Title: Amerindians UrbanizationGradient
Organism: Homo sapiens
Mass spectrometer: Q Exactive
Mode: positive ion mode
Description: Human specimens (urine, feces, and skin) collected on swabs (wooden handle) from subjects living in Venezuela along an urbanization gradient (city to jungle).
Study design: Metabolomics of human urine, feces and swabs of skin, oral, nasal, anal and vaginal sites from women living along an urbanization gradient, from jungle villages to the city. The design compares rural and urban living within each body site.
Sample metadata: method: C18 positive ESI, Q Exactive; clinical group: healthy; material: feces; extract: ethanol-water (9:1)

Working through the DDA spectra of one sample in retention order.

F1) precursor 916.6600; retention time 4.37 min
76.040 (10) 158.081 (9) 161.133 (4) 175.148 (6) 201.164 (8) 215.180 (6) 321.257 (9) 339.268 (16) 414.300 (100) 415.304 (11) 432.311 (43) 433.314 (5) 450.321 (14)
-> Composition C52H90N3O10+; not identified further. This ion alone may not settle the call. Confidence 0.98.
Peak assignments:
76.040 C2H6NO2+
158.081 C7H12NO3+
161.133 C12H17+
175.148 C13H19+
201.164 C15H21+
215.180 C16H23+
321.257 C24H33+
339.268 C24H35O+
414.300 C26H40NO3+
432.311 C26H42NO4+
450.321 C26H44NO5+

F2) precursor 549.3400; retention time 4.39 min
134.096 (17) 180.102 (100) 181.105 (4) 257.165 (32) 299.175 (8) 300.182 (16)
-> No confident match or formula.

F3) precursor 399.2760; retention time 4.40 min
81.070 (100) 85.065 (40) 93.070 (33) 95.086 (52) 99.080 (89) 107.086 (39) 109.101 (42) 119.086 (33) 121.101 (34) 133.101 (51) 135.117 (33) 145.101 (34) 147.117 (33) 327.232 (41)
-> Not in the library, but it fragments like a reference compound (CC1CCC2(CO)C(C(=O)O)=CCCC2C1(C)CCC(CO)CCO) offset by +44.0262 = +C2H4O. That gives C22H38O6 ([M+H]+). The formula is firmer than the structure.
Peak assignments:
81.070 C6H9+
85.065 C5H9O+
93.070 C7H9+
95.086 C7H11+
107.086 C8H11+
109.101 C8H13+
119.086 C9H11+
133.101 C10H13+
135.117 C10H15+
145.101 C11H13+
147.117 C11H15+
327.232 C22H31O2+ loss of H8O4

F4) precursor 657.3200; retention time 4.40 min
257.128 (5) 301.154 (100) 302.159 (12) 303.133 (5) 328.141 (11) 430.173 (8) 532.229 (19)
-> Not annotated.

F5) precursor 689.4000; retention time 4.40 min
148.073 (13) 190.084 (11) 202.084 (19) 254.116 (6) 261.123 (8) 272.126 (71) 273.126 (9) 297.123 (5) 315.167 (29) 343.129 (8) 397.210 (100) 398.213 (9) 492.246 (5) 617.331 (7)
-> Unassigned.

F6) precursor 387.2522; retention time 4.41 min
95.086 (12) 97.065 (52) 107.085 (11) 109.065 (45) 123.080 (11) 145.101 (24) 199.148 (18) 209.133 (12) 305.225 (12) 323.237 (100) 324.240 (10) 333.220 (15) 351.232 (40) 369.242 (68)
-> Composition C24H35O4+; not identified further. Confidence 1.00.
Peak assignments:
95.086 C7H11+
97.065 C6H9O+
107.085 C8H11+
109.065 C7H9O+
123.080 C8H11O+
145.101 C11H13+
199.148 C15H19+
209.133 C16H17+
305.225 C23H29+ loss of CH6O4
323.237 C23H31O+ loss of CH2O2 + H2O
333.220 C24H29O+ loss of 3 H2O
351.232 C24H31O2+ loss of 2 H2O
369.242 C24H33O3+ loss of H2O

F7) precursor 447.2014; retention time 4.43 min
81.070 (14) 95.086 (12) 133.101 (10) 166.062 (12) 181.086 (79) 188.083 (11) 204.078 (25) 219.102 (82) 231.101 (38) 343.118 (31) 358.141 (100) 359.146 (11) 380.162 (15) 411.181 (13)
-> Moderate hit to epiyangambin, COc1cc(C2OCC3C(c4cc(OC)c(OC)c(OC)c4)OCC23)cc(OC)c1OC; C24H30O8 as [M+H]+. The formula is firmer than the structure.
Peak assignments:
166.062 C9H10O3+•
181.086 C10H13O3+
188.083 C12H12O2+•
204.078 C12H12O3+•
219.102 C13H15O3+
231.101 C14H15O3+
343.118 C19H19O6+
358.141 C20H22O6+•
380.162 C23H24O5+•
411.181 C24H27O6+ loss of 2 H2O

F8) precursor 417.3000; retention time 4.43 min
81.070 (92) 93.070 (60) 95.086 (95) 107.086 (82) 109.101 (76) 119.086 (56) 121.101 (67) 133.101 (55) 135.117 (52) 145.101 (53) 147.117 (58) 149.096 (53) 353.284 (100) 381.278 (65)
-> Composition C26H41O4+; not identified further. Likely class: Steroids and steroid derivatives. Confidence 1.00.
Peak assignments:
81.070 C6H9+
93.070 C7H9+
95.086 C7H11+
107.086 C8H11+
109.101 C8H13+
119.086 C9H11+
133.101 C10H13+
135.117 C10H15+
145.101 C11H13+
147.117 C11H15+
149.096 C10H13O+
353.284 C25H37O+ loss of CH2O2 + H2O
381.278 C26H37O2+ loss of 2 H2O

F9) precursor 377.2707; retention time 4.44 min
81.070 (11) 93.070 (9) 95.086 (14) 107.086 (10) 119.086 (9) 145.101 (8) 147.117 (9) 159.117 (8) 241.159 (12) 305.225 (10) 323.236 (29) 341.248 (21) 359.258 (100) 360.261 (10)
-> Composition C23H37O4+; not identified further. Confidence 1.00.
Peak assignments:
81.070 C6H9+
93.070 C7H9+
95.086 C7H11+
107.086 C8H11+
119.086 C9H11+
145.101 C11H13+
147.117 C11H15+
159.117 C12H15+
305.225 C23H29+ loss of H8O4
323.236 C23H31O+ loss of 3 H2O
341.248 C23H33O2+ loss of 2 H2O
359.258 C23H35O3+ loss of H2O

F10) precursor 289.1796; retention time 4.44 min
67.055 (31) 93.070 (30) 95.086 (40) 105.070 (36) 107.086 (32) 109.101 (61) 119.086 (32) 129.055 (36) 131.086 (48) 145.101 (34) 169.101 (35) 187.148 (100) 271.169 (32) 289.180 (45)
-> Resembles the [M+H-2H2O]+ spectrum of cholic acid (CC(CCC(=O)O)C1CCC2C3C(O)CC4CC(O)CCC4(C)C3CC(O)C12C, m/z 373.2737); the precursor differs by -C6H12. That gives C18H25O3+. The link is tentative.
Peak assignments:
67.055 C5H7+
93.070 C7H9+
95.086 C7H11+
105.070 C8H9+
107.086 C8H11+
109.101 C8H13+
119.086 C9H11+
131.086 C10H11+
145.101 C11H13+
169.101 C13H13+
187.148 C14H19+
289.180 C18H25O3+ (precursor)

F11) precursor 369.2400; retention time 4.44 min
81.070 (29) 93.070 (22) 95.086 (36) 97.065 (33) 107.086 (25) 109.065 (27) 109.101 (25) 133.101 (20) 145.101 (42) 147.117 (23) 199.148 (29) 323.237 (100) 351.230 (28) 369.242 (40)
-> Composition C24H33O3+; not identified further. Confidence 1.00.
Chance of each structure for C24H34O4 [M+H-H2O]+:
3,12-Dioxochol-4-en-24-oic Acid, CC(CCC(=O)O)C1CCC2C3CCC4=CC(=O)CCC4(C)C3CC(=O)C12C, p=17%
none of these, p=83%
Peak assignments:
81.070 C6H9+
93.070 C7H9+
95.086 C7H11+
97.065 C6H9O+
107.086 C8H11+
109.065 C7H9O+
109.101 C8H13+
133.101 C10H13+
145.101 C11H13+
147.117 C11H15+
199.148 C15H19+
323.237 C23H31O+ loss of CH2O2
351.230 C24H31O2+ loss of H2O
369.242 C24H33O3+ (precursor)

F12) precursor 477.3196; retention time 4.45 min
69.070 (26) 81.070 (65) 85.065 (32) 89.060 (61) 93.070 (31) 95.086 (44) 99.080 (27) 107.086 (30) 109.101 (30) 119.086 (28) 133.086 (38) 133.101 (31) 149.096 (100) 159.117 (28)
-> Composition C28H45O6+; not identified further. Confidence 1.00.
Peak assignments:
69.070 C5H9+
81.070 C6H9+
85.065 C5H9O+
93.070 C7H9+
95.086 C7H11+
99.080 C6H11O+
107.086 C8H11+
109.101 C8H13+
119.086 C9H11+
133.101 C10H13+
149.096 C10H13O+
159.117 C12H15+
